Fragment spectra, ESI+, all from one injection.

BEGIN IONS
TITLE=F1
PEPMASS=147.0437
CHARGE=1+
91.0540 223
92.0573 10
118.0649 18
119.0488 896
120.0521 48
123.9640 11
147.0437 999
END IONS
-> Composition C9H7O2+; not identified further. tR 3.8 min.
Peak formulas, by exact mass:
  147.0437 = C9H7O2+ precursor
  119.0488 = C8H7O+ loss of CO
  91.0540 = C7H7+ loss of C2O2

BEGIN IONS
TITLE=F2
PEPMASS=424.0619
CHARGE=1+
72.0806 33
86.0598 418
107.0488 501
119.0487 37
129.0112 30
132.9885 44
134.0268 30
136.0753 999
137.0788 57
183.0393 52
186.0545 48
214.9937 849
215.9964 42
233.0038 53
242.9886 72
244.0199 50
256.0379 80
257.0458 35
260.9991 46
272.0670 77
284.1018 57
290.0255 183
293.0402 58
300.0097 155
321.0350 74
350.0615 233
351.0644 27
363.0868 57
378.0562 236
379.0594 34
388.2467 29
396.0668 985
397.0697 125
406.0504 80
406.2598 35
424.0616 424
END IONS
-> Likely formula C17H17N3O6S2 ([M+H]+, ion C17H18N3O6S2+). tR 3.8 min.
Peak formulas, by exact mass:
  424.0616 = C17H18N3O6S2+ precursor
  406.0504 = C17H16N3O5S2+ loss of H2O
  396.0668 = C16H18N3O5S2+ loss of CO
  378.0562 = C16H16N3O4S2+ loss of CH2O2
  350.0615 = C15H16N3O3S2+ loss of C2H2O3
  321.0350 = C14H13N2O3S2+
  300.0097 = C10H10N3O4S2+
  293.0402 = C13H13N2O2S2+
  290.0255 = C9H12N3O4S2+
  284.1018 = C15H14N3O3+
  256.0379 = C9H10N3O4S+
  233.0038 = C7H9N2O3S2+
  183.0393 = C7H7N2O4+
  136.0753 = C8H10NO+
  107.0488 = C7H7O+
  86.0598 = C4H8NO+

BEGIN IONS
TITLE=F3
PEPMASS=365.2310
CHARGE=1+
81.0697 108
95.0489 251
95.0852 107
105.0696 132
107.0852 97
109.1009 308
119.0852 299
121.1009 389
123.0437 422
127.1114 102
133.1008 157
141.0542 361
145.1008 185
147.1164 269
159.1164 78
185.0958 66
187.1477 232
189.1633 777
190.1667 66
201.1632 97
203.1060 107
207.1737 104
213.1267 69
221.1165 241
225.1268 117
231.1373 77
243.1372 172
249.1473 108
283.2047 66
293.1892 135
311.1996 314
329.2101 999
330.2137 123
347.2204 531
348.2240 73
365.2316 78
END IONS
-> Composition C21H33O5+; not identified further. tR 3.9 min.
Peak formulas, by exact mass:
  365.2316 = C21H33O5+ precursor
  347.2204 = C21H31O4+ loss of H2O
  329.2101 = C21H29O3+ loss of 2 H2O
  311.1996 = C21H27O2+ loss of 3 H2O
  293.1892 = C21H25O+ loss of H8O4
  283.2047 = C20H27O+ loss of CH6O4
  249.1473 = C15H21O3+
  231.1373 = C15H19O2+
  221.1165 = C13H17O3+
  207.1737 = C14H23O+
  203.1060 = C13H15O2+
  201.1632 = C15H21+
  189.1633 = C14H21+
  187.1477 = C14H19+
  185.0958 = C13H13O+
  159.1164 = C12H15+
  147.1164 = C11H15+
  145.1008 = C11H13+
  141.0542 = C7H9O3+
  133.1008 = C10H13+
  127.1114 = C8H15O+
  123.0437 = C7H7O2+
  119.0852 = C9H11+
  109.1009 = C8H13+
  107.0852 = C8H11+
  105.0696 = C8H9+
  95.0852 = C7H11+
  95.0489 = C6H7O+
  81.0697 = C6H9+

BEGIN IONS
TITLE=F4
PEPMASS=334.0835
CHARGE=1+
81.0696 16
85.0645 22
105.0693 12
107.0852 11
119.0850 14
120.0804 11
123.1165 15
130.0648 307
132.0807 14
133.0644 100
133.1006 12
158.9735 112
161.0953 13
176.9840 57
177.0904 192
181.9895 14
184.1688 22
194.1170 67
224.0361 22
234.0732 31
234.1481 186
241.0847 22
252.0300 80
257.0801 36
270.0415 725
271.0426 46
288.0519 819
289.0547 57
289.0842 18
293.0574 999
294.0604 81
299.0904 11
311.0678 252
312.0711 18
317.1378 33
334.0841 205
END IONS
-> No confident match or formula. tR 4.0 min.

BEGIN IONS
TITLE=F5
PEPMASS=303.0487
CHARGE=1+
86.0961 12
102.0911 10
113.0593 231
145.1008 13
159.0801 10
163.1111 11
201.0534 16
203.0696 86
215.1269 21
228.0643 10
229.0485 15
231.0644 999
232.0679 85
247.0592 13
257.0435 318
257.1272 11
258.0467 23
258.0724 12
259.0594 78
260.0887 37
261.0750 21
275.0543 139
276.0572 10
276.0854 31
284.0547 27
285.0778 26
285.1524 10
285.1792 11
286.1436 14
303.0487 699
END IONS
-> Composition C15H11O7+; not identified further. tR 3.9 min.
Peak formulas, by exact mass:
  303.0487 = C15H11O7+ precursor
  275.0543 = C14H11O6+ loss of CO
  259.0594 = C14H11O5+ loss of CO2
  257.0435 = C14H9O5+ loss of CH2O2
  231.0644 = C13H11O4+ loss of C2O3
  203.0696 = C12H11O3+ loss of C3O4

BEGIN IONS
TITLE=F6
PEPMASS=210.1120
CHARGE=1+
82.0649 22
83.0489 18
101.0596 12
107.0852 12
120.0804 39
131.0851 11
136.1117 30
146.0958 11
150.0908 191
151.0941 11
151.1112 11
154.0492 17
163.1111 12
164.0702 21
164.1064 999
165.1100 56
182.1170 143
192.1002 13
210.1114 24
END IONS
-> Composition C11H16NO3+; not identified further. tR 3.8 min.
Peak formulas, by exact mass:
  210.1114 = C11H16NO3+ precursor
  182.1170 = C10H16NO2+ loss of CO
  164.1064 = C10H14NO+ loss of CH2O2
  150.0908 = C9H12NO+ loss of C2H4O2

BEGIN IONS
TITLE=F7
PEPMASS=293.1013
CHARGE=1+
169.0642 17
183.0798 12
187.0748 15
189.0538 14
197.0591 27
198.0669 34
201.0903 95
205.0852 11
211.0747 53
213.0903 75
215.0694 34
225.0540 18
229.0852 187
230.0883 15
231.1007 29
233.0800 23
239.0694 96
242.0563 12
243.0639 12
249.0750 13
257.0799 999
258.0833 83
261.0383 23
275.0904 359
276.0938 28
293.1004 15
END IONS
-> [M+H]+ of Altenuene (C15H16O6); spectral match. COc1cc(O)c2c(c1)C1=CC(O)C(O)CC1(C)OC2=O. (Organoheterocyclic compounds > Benzopyrans). tR 3.8 min.
Peak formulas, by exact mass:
  293.1004 = C15H17O6+ precursor
  275.0904 = C15H15O5+ loss of H2O
  257.0799 = C15H13O4+ loss of 2 H2O
  239.0694 = C15H11O3+ loss of 3 H2O
  231.1007 = C14H15O3+ loss of CH2O3
  229.0852 = C14H13O3+ loss of CH2O2 + H2O
  225.0540 = C14H9O3+ loss of CH8O3
  215.0694 = C13H11O3+ loss of C2H6O3
  213.0903 = C14H13O2+ loss of CH4O4
  211.0747 = C14H11O2+ loss of CH6O4
  201.0903 = C13H13O2+ loss of C2H4O4
  197.0591 = C13H9O2+ loss of C2H8O4
  169.0642 = C12H9O+

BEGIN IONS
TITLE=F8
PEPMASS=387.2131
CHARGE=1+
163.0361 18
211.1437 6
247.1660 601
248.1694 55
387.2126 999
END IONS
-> Likely formula C21H32O5 ([M+Na]+, ion C21H32NaO5+). tR 3.9 min.
Peak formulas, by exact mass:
  387.2126 = C21H32NaO5+ precursor
  247.1660 = C14H24NaO2+
Structure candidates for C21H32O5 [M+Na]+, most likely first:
  22% Talarolutin B, CC1CC(=O)C2=C(O1)OC1(C)CCC3C(C)(C)C(O)CC(O)C3(C)C1C2
  11% Tricycloalternarene 6a, CC(CCC(O)C(C)(C)O)C1=CCC2(C)OC3=C(CC12)C(=O)CCC3O
  11% Tricycloalternarene E, CC(CO)CCCC(C)C1=CCC2(C)OC3=C(CC12O)C(=O)C(O)CC3
  8% Tricycloalternarene 6b, CC(CCC(O)C(C)(C)O)C1=CCC2(C)OC3=C(CC12)C(=O)C(O)CC3
  48% something else

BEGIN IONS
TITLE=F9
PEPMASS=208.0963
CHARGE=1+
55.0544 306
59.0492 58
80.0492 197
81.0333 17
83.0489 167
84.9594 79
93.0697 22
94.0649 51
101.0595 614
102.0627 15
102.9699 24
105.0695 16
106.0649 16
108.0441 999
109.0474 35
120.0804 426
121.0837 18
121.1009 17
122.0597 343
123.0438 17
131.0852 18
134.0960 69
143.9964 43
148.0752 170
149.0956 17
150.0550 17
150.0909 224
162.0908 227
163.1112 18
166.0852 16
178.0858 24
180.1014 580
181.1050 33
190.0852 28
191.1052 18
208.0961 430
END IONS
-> Composition C11H14NO3+; not identified further. tR 3.9 min.
Peak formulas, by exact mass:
  208.0961 = C11H14NO3+ precursor
  180.1014 = C10H14NO2+ loss of CO
  162.0908 = C10H12NO+ loss of CH2O2
  150.0909 = C9H12NO+ loss of C2H2O2
  148.0752 = C9H10NO+ loss of C2H4O2
  134.0960 = C9H12N+ loss of C2H2O3
  122.0597 = C7H8NO+ loss of C4H6O2
  120.0804 = C8H10N+ loss of C3H4O3
  108.0441 = C6H6NO+
  101.0595 = C5H9O2+
  94.0649 = C6H8N+
  83.0489 = C5H7O+
  80.0492 = C5H6N+
  59.0492 = C3H7O+
  55.0544 = C4H7+

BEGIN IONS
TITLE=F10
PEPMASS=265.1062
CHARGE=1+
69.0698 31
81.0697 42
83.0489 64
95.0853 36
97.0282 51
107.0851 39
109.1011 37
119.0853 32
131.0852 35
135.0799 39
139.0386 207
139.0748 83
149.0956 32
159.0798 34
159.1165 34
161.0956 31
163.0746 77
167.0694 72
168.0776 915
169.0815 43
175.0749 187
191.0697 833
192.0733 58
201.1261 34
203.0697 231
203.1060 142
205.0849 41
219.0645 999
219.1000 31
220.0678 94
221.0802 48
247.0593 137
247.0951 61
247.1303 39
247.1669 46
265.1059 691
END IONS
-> Composition C14H17O5+; not identified further. tR 3.8 min.
Peak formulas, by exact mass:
  265.1059 = C14H17O5+ precursor
  247.0951 = C14H15O4+ loss of H2O
  221.0802 = C12H13O4+ loss of C2H4O
  219.0645 = C12H11O4+ loss of C2H6O
  205.0849 = C12H13O3+ loss of C2H4O2
  203.1060 = C13H15O2+ loss of CH2O3
  203.0697 = C12H11O3+ loss of C2H6O2
  191.0697 = C11H11O3+ loss of C3H6O2
  175.0749 = C11H11O2+ loss of C3H6O3
  168.0776 = C9H12O3+•
  167.0694 = C9H11O3+ loss of C5H6O2
  163.0746 = C10H11O2+
  139.0748 = C8H11O2+
  139.0386 = C7H7O3+
  97.0282 = C5H5O2+
  83.0489 = C5H7O+
  81.0697 = C6H9+

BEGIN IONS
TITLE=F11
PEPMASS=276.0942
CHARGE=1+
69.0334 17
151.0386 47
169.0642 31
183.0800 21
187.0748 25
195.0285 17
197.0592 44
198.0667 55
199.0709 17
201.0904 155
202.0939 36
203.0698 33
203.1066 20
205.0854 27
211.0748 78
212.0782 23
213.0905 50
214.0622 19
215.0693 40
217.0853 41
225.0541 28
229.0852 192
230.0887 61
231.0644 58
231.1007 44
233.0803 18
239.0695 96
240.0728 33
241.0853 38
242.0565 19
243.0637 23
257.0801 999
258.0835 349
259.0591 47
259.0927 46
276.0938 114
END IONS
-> Unknown. tR 3.9 min.

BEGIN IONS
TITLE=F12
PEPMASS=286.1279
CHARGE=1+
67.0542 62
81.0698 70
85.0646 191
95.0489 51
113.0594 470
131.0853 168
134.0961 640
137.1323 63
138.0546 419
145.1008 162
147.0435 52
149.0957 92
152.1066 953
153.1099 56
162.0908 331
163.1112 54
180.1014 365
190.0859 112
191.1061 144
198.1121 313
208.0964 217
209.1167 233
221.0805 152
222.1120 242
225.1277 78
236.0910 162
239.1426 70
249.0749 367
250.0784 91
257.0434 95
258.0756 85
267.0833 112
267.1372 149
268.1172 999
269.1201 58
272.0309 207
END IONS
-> Likely formula C13H19NO6 ([M+H]+, ion C13H20NO6+). tR 3.9 min.
Peak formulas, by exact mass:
  268.1172 = C13H18NO5+ loss of H2O
  236.0910 = C12H14NO4+ loss of CH6O2
  222.1120 = C12H16NO3+ loss of CH2O2 + H2O
  221.0805 = C12H13O4+ loss of CH7NO2
  209.1167 = C12H17O3+ loss of CH3NO3
  208.0964 = C11H14NO3+ loss of C2H6O3
  198.1121 = C10H16NO3+ loss of C3H4O3
  191.1061 = C12H15O2+ loss of CH5NO4
  190.0859 = C11H12NO2+ loss of C2H8O4
  180.1014 = C10H14NO2+
  163.1112 = C11H15O+
  162.0908 = C10H12NO+
  152.1066 = C9H14NO+
  149.0957 = C10H13O+
  147.0435 = C9H7O2+
  145.1008 = C11H13+
  138.0546 = C7H8NO2+
  137.1323 = C10H17+
  134.0961 = C9H12N+
  131.0853 = C10H11+
  113.0594 = C6H9O2+
  95.0489 = C6H7O+
  85.0646 = C5H9O+
  81.0698 = C6H9+
  67.0542 = C5H7+

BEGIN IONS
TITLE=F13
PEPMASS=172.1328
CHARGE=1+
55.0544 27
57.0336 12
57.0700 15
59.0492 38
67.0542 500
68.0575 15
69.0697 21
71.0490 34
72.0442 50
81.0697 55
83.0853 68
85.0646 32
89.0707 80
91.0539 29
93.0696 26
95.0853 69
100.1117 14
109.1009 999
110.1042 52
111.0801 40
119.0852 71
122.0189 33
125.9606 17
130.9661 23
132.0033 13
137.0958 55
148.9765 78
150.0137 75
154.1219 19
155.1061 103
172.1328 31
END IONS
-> Composition C9H18NO2+; not identified further. tR 3.8 min.
Peak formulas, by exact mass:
  172.1328 = C9H18NO2+ precursor
  155.1061 = C9H15O2+ loss of NH3
  137.0958 = C9H13O+ loss of H2O + NH3
  119.0852 = C9H11+ loss of 2 H2O + NH3
  111.0801 = C7H11O+ loss of C2H7NO
  109.1009 = C8H13+ loss of CH5NO2
  95.0853 = C7H11+ loss of C2H7NO2
  83.0853 = C6H11+ loss of C3H7NO2
  81.0697 = C6H9+ loss of C3H9NO2
  67.0542 = C5H7+

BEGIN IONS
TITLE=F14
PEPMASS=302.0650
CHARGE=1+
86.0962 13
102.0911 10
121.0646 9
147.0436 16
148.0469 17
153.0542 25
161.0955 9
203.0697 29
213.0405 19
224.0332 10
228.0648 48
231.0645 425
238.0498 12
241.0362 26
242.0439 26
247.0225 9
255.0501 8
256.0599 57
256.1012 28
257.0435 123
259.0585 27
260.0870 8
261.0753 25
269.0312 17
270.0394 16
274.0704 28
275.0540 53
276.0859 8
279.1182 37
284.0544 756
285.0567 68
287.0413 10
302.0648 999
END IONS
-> Likely formula C15H11NO6 ([M+H]+, ion C15H12NO6+). tR 4.0 min.
Peak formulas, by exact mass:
  302.0648 = C15H12NO6+ precursor
  284.0544 = C15H10NO5+ loss of H2O
  275.0540 = C14H11O6+ loss of HCN
  257.0435 = C14H9O5+ loss of CH3NO
  256.0599 = C14H10NO4+ loss of CH2O2
  231.0645 = C13H11O4+ loss of C2HNO2
  228.0648 = C13H10NO3+ loss of C2H2O3

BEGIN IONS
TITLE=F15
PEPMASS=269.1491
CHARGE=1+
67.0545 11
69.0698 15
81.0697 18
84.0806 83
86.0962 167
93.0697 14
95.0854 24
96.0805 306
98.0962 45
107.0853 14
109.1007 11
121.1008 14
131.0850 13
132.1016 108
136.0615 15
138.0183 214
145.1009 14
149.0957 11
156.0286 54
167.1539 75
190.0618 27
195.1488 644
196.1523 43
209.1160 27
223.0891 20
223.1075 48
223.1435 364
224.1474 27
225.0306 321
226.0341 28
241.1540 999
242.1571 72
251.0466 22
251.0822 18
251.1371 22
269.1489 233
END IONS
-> Likely formula C13H20N2O4 ([M+H]+, ion C13H21N2O4+). tR 4.0 min.
Peak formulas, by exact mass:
  269.1489 = C13H21N2O4+ precursor
  241.1540 = C12H21N2O3+ loss of CO
  223.1435 = C12H19N2O2+ loss of CH2O2
  223.1075 = C11H15N2O3+ loss of C2H6O
  195.1488 = C11H19N2O+ loss of C2H2O3
  167.1539 = C10H19N2+
  156.0286 = C6H6NO4+
  138.0183 = C6H4NO3+
  132.1016 = C6H14NO2+
  98.0962 = C6H12N+
  96.0805 = C6H10N+
  86.0962 = C5H12N+
  84.0806 = C5H10N+
Structure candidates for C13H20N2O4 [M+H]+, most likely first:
  25% Gramipiperazine B, CCC(C)C1NC(=O)C2CCCC(C(=O)O)N2C1=O
  3% CC(C)CC1NC(=O)C2CCCC(C(=O)O)N2C1=O (in silico)
  72% something else

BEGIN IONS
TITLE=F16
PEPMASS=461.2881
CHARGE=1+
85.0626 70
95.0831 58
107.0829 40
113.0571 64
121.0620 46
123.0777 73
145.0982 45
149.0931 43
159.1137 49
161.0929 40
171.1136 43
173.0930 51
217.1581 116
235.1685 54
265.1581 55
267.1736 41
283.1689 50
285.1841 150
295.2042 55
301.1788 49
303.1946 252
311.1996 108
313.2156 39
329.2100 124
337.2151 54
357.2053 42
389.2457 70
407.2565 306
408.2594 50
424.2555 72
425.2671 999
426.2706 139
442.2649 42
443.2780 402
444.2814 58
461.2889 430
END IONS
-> Composition C27H41O6+; not identified further. Class: Steroids and steroid derivatives. tR 3.9 min.
Peak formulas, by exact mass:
  461.2889 = C27H41O6+ precursor
  443.2780 = C27H39O5+ loss of H2O
  425.2671 = C27H37O4+ loss of 2 H2O
  407.2565 = C27H35O3+ loss of 3 H2O
  389.2457 = C27H33O2+ loss of H8O4
  357.2053 = C22H29O4+
  329.2100 = C21H29O3+
  311.1996 = C21H27O2+
  303.1946 = C19H27O3+
  301.1788 = C19H25O3+
  295.2042 = C21H27O+
  285.1841 = C19H25O2+
  283.1689 = C19H23O2+
  267.1736 = C19H23O+
  235.1685 = C15H23O2+
  217.1581 = C15H21O+

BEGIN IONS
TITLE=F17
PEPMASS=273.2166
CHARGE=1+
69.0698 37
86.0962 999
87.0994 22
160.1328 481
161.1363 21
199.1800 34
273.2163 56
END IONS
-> Likely formula C14H28N2O3 ([M+H]+, ion C14H29N2O3+). Class: Carboxylic acids and derivatives. tR 3.8 min.
Peak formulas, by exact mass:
  273.2163 = C14H29N2O3+ precursor
  160.1328 = C8H18NO2+
  86.0962 = C5H12N+

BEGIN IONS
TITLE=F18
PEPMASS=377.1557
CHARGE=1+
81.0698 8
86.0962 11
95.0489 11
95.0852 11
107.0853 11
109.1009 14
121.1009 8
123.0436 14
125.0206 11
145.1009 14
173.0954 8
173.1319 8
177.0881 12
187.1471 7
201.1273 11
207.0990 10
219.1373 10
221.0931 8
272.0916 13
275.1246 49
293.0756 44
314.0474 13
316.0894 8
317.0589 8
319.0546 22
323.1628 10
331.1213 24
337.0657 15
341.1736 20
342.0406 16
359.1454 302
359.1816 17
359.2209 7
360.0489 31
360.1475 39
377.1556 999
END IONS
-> Likely formula C18H26O7 ([M+Na]+, ion C18H26NaO7+). tR 3.9 min.
Peak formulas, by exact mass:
  377.1556 = C18H26NaO7+ precursor
  359.1454 = C18H24NaO6+ loss of H2O
  275.1246 = C14H20NaO4+
  177.0881 = C9H14NaO2+
  145.1009 = C11H13+
  123.0436 = C7H7O2+
  109.1009 = C8H13+

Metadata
Species: Alternaria
MS platform: Q Exactive
Study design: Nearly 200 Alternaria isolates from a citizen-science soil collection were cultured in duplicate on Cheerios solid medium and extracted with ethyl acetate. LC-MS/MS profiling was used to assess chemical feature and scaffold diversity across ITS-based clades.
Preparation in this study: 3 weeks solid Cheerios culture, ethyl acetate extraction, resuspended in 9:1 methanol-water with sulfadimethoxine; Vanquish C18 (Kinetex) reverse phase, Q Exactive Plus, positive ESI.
Material: fungal culture extract
Method: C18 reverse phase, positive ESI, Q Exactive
Extract: ethyl acetate
Time: 3 weeks
Title: Chemical and Genetic Fungal Diversity
